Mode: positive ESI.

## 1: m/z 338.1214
132.079=1.00 C7H11NNa+, 338.121=0.61 precursor, 113.021=0.26 C3H6NaO3+, 124.112=0.10 C8H14N+, 95.010=0.10 C3H4NaO2+, 204.099=0.03, 90.999=0.03, 126.831=0.02, 133.908=0.02
Identity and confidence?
Ion formula C14H21NNaO7+; adduct and structure open. Another ion of the same compound would help confirm this. (p = 0.94). tR 336 s.

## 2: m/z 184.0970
166.086=1.00 C9H12NO2+ loss of H2O, 138.091=0.77 C8H12NO+ loss of CH2O2, 184.097=0.42 precursor, 97.028=0.41, 120.081=0.21 C8H10N+ loss of CH2O2 + H2O, 148.076=0.17 C9H10NO+ loss of 2 H2O, 88.076=0.13, 96.044=0.10, 96.081=0.09, 94.065=0.07, 84.045=0.06, 113.964=0.05, 114.966=0.04, 124.076=0.04 C7H10NO+ loss of C2H4O2, 123.068=0.03, 105.070=0.03, 101.060=0.03, 110.097=0.02 C7H12N+ loss of C2H2O3, 79.054=0.02 C6H7+ loss of C3H7NO3
Which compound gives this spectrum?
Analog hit: Terrein | CCCC1CC(=O)C(=O)C1=O | [M+H]+ | delta +29.0265 | +CH3N. Likely C9H13NO3, observed as [M+H]+. The scaffold is a hypothesis. tR 332 s.

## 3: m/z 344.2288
89.060=1.00 C4H9O2+ (*CCOCCO), 133.086=0.76 C6H13O3+ (*CCOCCOCCO), 327.201=0.43 C14H31O8+ loss of NH3, 177.112=0.19 C8H17O4+ (*CCOCCOCCOCCO), 239.149=0.05 C10H23O6+ (*OCCOCCOCCOCCOCCO), 87.044=0.02
Best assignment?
C14H30O8, seen as [M+NH4]+; assigned to heptaethylene glycol, OCCOCCOCCOCCOCCOCCOCCO. Likely class: Organooxygen compounds. (p = 0.96). tR 338 s.
Ranked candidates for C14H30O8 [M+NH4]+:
heptaethylene glycol, OCCOCCOCCOCCOCCOCCOCCO (96%)
other (4%)

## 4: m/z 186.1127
140.107=1.00 C8H14NO+ loss of CH2O2, 186.113=0.40 precursor, 112.112=0.21 C7H14N+ loss of C2H2O3, 84.960=0.16, 168.102=0.12 C9H14NO2+ loss of H2O, 89.060=0.06 C4H9O2+ loss of C5H7NO, 85.963=0.02, 108.081=0.02, 122.097=0.02, 98.097=0.02
What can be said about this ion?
Ion formula C9H16NO3+; adduct and structure open. (p = 1.00). tR 324 s.

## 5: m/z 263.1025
157.076=1.00 C10H9N2+ loss of C3H6O4, 175.087=0.57 C10H11N2O+ loss of C3H4O3, 221.092=0.26 C11H13N2O3+ loss of C2H2O, 203.081=0.24 C11H11N2O2+ loss of C2H4O2, 158.060=0.16 C10H8NO+ loss of C3H7NO3, 130.065=0.13 C9H8N+ loss of C4H7NO4, 245.092=0.10 C13H13N2O3+ loss of H2O, 217.097=0.08 C12H13N2O2+ loss of CH2O2, 263.103=0.07 precursor, 199.087=0.03, 132.044=0.02
What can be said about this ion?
C13H15N2O4+; most likely C13H14N2O4 as [M+H]+. No structure assigned. Likely class: Indoles and derivatives. (p = 0.99). tR 327 s.
Ranked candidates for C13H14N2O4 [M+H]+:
CC(=O)N1C(C(=O)O)CC2(O)c3ccccc3NC12 (40%)
2-acetamido-3-(2-oxo-1,3-dihydroindol-3-yl)propanoic acid, CC(=O)NC(CC1C(=O)Nc2ccccc21)C(=O)O (16%)
other (44%)

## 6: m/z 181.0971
181.097=1.00 precursor, 135.092=0.57 C8H11N2+ loss of CH2O2, 163.087=0.51 C9H11N2O+ loss of H2O, 86.096=0.08, 122.068=0.08, 139.095=0.07, 111.968=0.05, 140.068=0.05, 136.100=0.04, 153.139=0.03, 121.065=0.03 C8H9O+ loss of CH4N2O, 139.963=0.03, 129.979=0.02, 109.076=0.02, 157.974=0.02, 140.034=0.02, 139.050=0.02
Best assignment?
Ion formula C9H13N2O2+; adduct and structure open. (p = 1.00). tR 338 s.

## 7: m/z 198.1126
198.113=1.00 precursor, 139.075=0.65 C8H11O2+ loss of C2H5NO, 156.102=0.61 C8H14NO2+ loss of C2H2O, 138.091=0.40 C8H12NO+ loss of C2H4O2, 127.063=0.29, 180.102=0.24 C10H14NO2+ loss of H2O, 110.060=0.10 C6H8NO+ loss of C4H8O2, 152.107=0.10 C9H14NO+ loss of CH2O2, 88.076=0.06 C4H10NO+ loss of C6H6O2, 110.096=0.06 C7H12N+ loss of C3H4O3, 170.118=0.06 C9H16NO2+ loss of CO, 126.055=0.04 C6H8NO2+ loss of C4H8O, 128.071=0.04 C6H10NO2+ loss of C4H6O, 174.985=0.04, 162.091=0.04 C10H12NO+ loss of 2 H2O, 140.070=0.02, 134.096=0.02, 96.081=0.02, 93.070=0.02, 111.080=0.02, 111.044=0.02, 85.028=0.02, 94.065=0.02, 180.066=0.01, 112.075=0.01
Best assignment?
C10H16NO3+; most likely C10H15NO3 as [M+H]+. No structure assigned. (p = 0.72). tR 315 s.

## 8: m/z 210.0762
97.028=1.00 C5H5O2+ loss of C5H7NO2, 114.055=0.13 C5H8NO2+ loss of C5H4O2, 96.044=0.11 C5H6NO+ loss of C5H6O3, 210.076=0.06 precursor, 193.069=0.06, 175.059=0.05
Which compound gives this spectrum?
Ion formula C10H12NO4+; adduct and structure open. (p = 0.98). tR 329 s.

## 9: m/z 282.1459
282.145=1.00 precursor, 264.134=0.52 C13H18N3O3+ loss of H2O, 220.108=0.21 C11H14N3O2+ loss of C2H6O2, 246.124=0.14 C13H16N3O2+ loss of 2 H2O, 179.082=0.11 C9H11N2O2+ loss of C4H9NO2, 118.032=0.09, 208.108=0.03 C10H14N3O2+ loss of C3H6O2, 192.066=0.02 C10H10NO3+ loss of C3H10N2O, 179.118=0.02, 228.799=0.02, 206.094=0.02
What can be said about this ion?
Ion formula C13H20N3O4+; adduct and structure open. (p = 0.95). tR 313 s.

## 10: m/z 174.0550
174.055=1.00 precursor, 146.060=0.19 C9H8NO+ loss of CO, 156.044=0.04 C10H6NO+ loss of H2O, 132.044=0.04 C8H6NO+ loss of C2H2O, 145.084=0.02
Annotation?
Ion formula C10H8NO2+; adduct and structure open. (p = 1.00). tR 326 s.
Ranked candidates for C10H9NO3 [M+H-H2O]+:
(2-oxo-2,3-dihydro-1H-indol-3-yl)acetic acid, O=C(O)CC1C(O)=Nc2ccccc21 (30%)
other (70%)

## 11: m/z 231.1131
231.113=1.00 precursor, 83.061=0.32 C4H7N2+ loss of C9H8O2, 131.049=0.14 C9H7O+ loss of C4H8N2O, 103.054=0.11 C8H7+ loss of C5H8N2O2, 107.049=0.07 C7H7O+ loss of C6H8N2O, 185.017=0.02, 169.792=0.01, 174.002=0.01, 182.049=0.01
Annotation?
C13H15N2O2+; most likely C13H14N2O2 as [M+H]+. No structure assigned. (p = 0.79). tR 333 s.
Ranked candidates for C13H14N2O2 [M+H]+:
2-(4-methylimidazol-1-yl)-3-phenylpropanoic acid, Cc1cn(C(Cc2ccccc2)C(=O)O)cn1 (41%)
2-(5-methylimidazol-1-yl)-3-phenylpropanoic acid, Cc1cncn1C(Cc1ccccc1)C(=O)O (11%)
2-(2-methylimidazol-1-yl)-3-phenylpropanoic acid, Cc1nccn1C(Cc1ccccc1)C(=O)O (7%)
other (41%)

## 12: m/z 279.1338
97.076=1.00 C5H9N2+ loss of C9H10O4, 279.134=0.51 precursor, 192.101=0.43 C11H14NO2+ loss of C3H5NO2, 149.023=0.18 C8H5O3+ loss of C6H14N2O, 146.097=0.14 C10H12N+ loss of C4H7NO4, 219.113=0.13 C12H15N2O2+ loss of C2H4O2, 237.124=0.07 C12H17N2O3+ loss of C2H2O, 126.092=0.05 C7H12NO+ loss of C7H7NO3, 165.055=0.05 C9H9O3+ loss of C5H10N2O, 191.119=0.05, 210.016=0.04, 261.122=0.04, 126.946=0.04, 80.948=0.04, 179.032=0.04, 116.907=0.04, 81.070=0.04, 109.064=0.03
What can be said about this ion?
Best ion formula, uncertain: C14H19N2O4+. Another ion of the same compound would help confirm this. (p = 0.64). tR 331 s.

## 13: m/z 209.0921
192.066=1.00 C10H10NO3+ loss of NH3, 174.055=0.78 C10H8NO2+ loss of H2O + NH3, 146.060=0.21 C9H8NO+ loss of CH5NO2, 111.092=0.17 C6H11N2+ loss of C4H2O3, 148.039=0.14 C8H6NO2+ loss of C2H7NO, 84.960=0.07, 99.044=0.07 C5H7O2+ loss of C5H6N2O, 120.045=0.04
What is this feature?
Ion formula C10H13N2O3+; adduct and structure open. (p = 1.00). tR 325 s.

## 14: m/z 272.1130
210.076=1.00 C10H12NO4+ loss of C2H6O2, 228.087=0.65 C10H14NO5+ loss of C2H4O, 231.074=0.36 C9H13NO6+•, 168.066=0.28 C8H10NO3+ loss of C4H8O3, 122.060=0.18 C7H8NO+ loss of C5H10O5, 208.097=0.06 C11H14NO3+ loss of CH2O2 + H2O, 248.901=0.03, 84.960=0.03, 236.093=0.02, 192.910=0.02, 182.081=0.02
Identity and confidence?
C12H18NO6+; most likely C12H17NO6 as [M+H]+. No structure assigned. Likely class: Carboxylic acids and derivatives. (p = 0.84). tR 329 s.

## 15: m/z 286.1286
208.097=1.00 C11H14NO3+ loss of C2H6O3, 286.128=0.53 precursor, 112.076=0.31 C6H10NO+ loss of C7H10O5, 100.076=0.12 C5H10NO+ loss of C8H10O5, 140.071=0.12 C7H10NO2+ loss of C6H10O4, 268.117=0.10 C13H18NO5+ loss of H2O, 196.097=0.09 C10H14NO3+ loss of C3H6O3, 152.107=0.07 C9H14NO+ loss of C4H6O5, 84.081=0.06 C5H10N+, 226.108=0.05 C11H16NO4+ loss of C2H4O2, 127.039=0.04 C6H7O3+ loss of C7H13NO3, 180.102=0.04 C10H14NO2+ loss of C3H6O4, 109.028=0.04, 128.107=0.02, 154.086=0.02
What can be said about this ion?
Ion formula C13H20NO6+; adduct and structure open. (p = 0.99). tR 315 s.

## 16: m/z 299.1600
299.160=1.00 precursor, 281.150=0.55 C14H21N2O4+ loss of H2O, 269.150=0.50 C13H21N2O4+ loss of CH2O, 180.102=0.30 C10H14NO2+ loss of C4H9NO3, 197.128=0.30 C10H17N2O2+ loss of C4H6O3, 209.129=0.16 C11H17N2O2+ loss of C3H6O3, 156.139=0.15 C9H18NO+ loss of C5H5NO4, 263.140=0.15 C14H19N2O3+ loss of 2 H2O, 152.071=0.11 C8H10NO2+ loss of C6H13NO3, 152.107=0.10 C9H14NO+ loss of C5H9NO4, 154.086=0.06 C8H12NO2+ loss of C6H11NO3, 136.076=0.05 C8H10NO+ loss of C6H13NO4, 251.139=0.04 C13H19N2O3+ loss of CH4O2, 126.091=0.04 C7H12NO+ loss of C7H11NO4, 177.102=0.04 C10H13N2O+ loss of C4H10O4, 179.119=0.04 C10H15N2O+ loss of C4H8O4, 110.060=0.04 C6H8NO+ loss of C8H15NO4, 178.110=0.04, 139.087=0.03 C7H11N2O+ loss of C7H12O4, 126.078=0.03, 125.071=0.03 C6H9N2O+ loss of C8H14O4, 137.107=0.03 C8H13N2+ loss of C6H10O5, 133.025=0.03 C3H5N2O4+ loss of C11H18O, 86.060=0.03 C4H8NO+
Annotation?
Ion formula C14H23N2O5+; adduct and structure open. (p = 0.96). tR 314 s.

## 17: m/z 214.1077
170.081=1.00 C8H12NO3+ loss of C2H4O, 152.071=0.41 C8H10NO2+ loss of C2H6O2, 110.060=0.35 C6H8NO+ loss of C4H8O3, 129.055=0.30 C6H9O3+ loss of C4H7NO, 111.044=0.25 C6H7O2+ loss of C4H9NO2, 99.044=0.15 C5H7O2+ loss of C5H9NO2, 128.071=0.13 C6H10NO2+ loss of C4H6O2, 196.097=0.10 C10H14NO3+ loss of H2O, 214.108=0.10 precursor, 141.000=0.09, 168.102=0.07 C9H14NO2+ loss of CH2O2, 154.086=0.07 C8H12NO2+ loss of C2H4O2, 158.027=0.05, 88.076=0.04 C4H10NO+ loss of C6H6O3, 124.076=0.04 C7H10NO+ loss of C3H6O3, 83.049=0.04, 112.076=0.03, 149.941=0.03
Best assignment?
Ion formula C10H16NO4+; adduct and structure open. (p = 1.00). tR 320 s.

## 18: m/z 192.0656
174.055=1.00 C10H8NO2+ loss of H2O, 146.060=0.40 C9H8NO+ loss of CH2O2, 192.066=0.39 precursor, 148.039=0.16 C8H6NO2+ loss of C2H4O, 120.044=0.05 C7H6NO+ loss of C3H4O2, 164.071=0.03, 132.044=0.03, 156.044=0.02
What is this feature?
Ion formula C10H10NO3+; adduct and structure open. (p = 1.00). tR 329 s.

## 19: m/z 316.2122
102.091=1.00 C5H12NO+, 316.212=0.61 precursor, 123.117=0.20 C9H15+ loss of C7H15NO5, 81.070=0.05 C6H9+, 84.081=0.04 C5H10N+, 115.039=0.04, 128.107=0.03
Which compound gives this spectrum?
C16H30NO5+; most likely C16H29NO5 as [M+H]+. No structure assigned. Likely class: Fatty Acyls. (p = 0.91). tR 332 s.
Ranked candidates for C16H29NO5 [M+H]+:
COC(=O)CCC(=O)OCCN1C(C)(C)CC(O)CC1(C)C (11%)
CC1(C)CC(OC(=O)CCCC(=O)O)CC(C)(C)N1CCO (in silico) (3%)
COC(=O)CCC(=O)OC1CC(C)(C)N(CCO)C(C)(C)C1 (in silico) (3%)
other (83%)

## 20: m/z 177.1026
177.102=1.00 precursor, 149.107=0.30 C9H13N2+ loss of CO, 159.092=0.13 C10H11N2+ loss of H2O, 128.951=0.09, 146.961=0.06, 135.945=0.05, 153.956=0.05, 88.969=0.04, 153.103=0.02, 125.961=0.02, 107.950=0.02, 135.091=0.01 C8H11N2+ loss of C2H2O, 107.136=0.01, 131.084=0.01, 81.034=0.01, 150.169=0.01, 89.940=0.01
Identity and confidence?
Ion formula C10H13N2O+; adduct and structure open. (p = 0.93). tR 323 s.

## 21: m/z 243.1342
197.129=1.00 C10H17N2O2+ loss of CH2O2, 86.097=0.68 C5H12N+ loss of C6H7NO4, 129.066=0.47 C5H9N2O2+ loss of C6H10O2, 84.045=0.40 C4H6NO+ loss of C7H13NO3, 225.124=0.39 C11H17N2O3+ loss of H2O, 121.065=0.16 C8H9O+ loss of C3H10N2O3, 102.091=0.09 C5H12NO+ loss of C6H7NO3, 169.134=0.06 C9H17N2O+ loss of C2H2O3, 198.113=0.04 C10H16NO3+ loss of CH3NO, 123.117=0.03, 193.139=0.02
What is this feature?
C11H19N2O4+; most likely C11H18N2O4 as [M+H]+. No structure assigned. Likely class: Carboxylic acids and derivatives. (p = 0.83). tR 311 s.
Ranked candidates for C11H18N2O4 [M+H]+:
3-(5-butan-2-yl-3,6-dioxopiperazin-2-yl)propanoic acid, CCC(C)C1NC(=O)C(CCC(=O)O)NC1=O (7%)
PyroglutamylIsoleucine, CCC(C)C(NC(=O)C1CCC(=O)N1)C(=O)O (6%)
Pyroglutamylleucine, CC(C)CC(NC(=O)C1CCC(=O)N1)C(=O)O (5%)
other (82%)

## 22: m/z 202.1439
158.118=1.00 C8H16NO2+ loss of C2H4O, 140.107=0.13 C8H14NO+ loss of C2H6O2, 98.096=0.11 C6H12N+ loss of C4H8O3, 86.060=0.11 C4H8NO+ loss of C6H12O2, 202.144=0.08 precursor, 87.068=0.07, 114.092=0.04, 112.076=0.03, 88.076=0.02
Annotation?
C10H20NO3+; most likely C10H19NO3 as [M+H]+. No structure assigned. (p = 0.90). tR 321 s.

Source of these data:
Species: Fusarium culmorum
MS platform: Q-Exactive
Preparation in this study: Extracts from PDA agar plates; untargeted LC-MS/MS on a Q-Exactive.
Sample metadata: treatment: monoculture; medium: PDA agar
Study: Fusarium - Serratia Interaction
Keywords: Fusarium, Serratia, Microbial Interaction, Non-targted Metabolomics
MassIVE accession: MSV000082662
